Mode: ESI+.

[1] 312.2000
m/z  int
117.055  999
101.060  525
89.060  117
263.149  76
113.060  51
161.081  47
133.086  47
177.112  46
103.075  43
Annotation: C13H30NO7+; most likely C13H26O7 as [M+NH4]+. No structure assigned. Confidence 0.99. tR 265 s.
Peak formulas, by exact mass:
m/z 263.149 C12H23O6+ loss of CH7NO
m/z 177.112 C8H17O4+
m/z 161.081 C7H13O4+
m/z 133.086 C6H13O3+
m/z 117.055 C5H9O3+
m/z 113.060 C6H9O2+
m/z 103.075 C5H11O2+
m/z 101.060 C5H9O2+
m/z 89.060 C4H9O2+

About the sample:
Source given for the study: environmental samples
MS platform: Q Exactive
Material: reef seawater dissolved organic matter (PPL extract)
Extract: solid-phase extraction (PPL)
Setting: coral reef, Moorea
Data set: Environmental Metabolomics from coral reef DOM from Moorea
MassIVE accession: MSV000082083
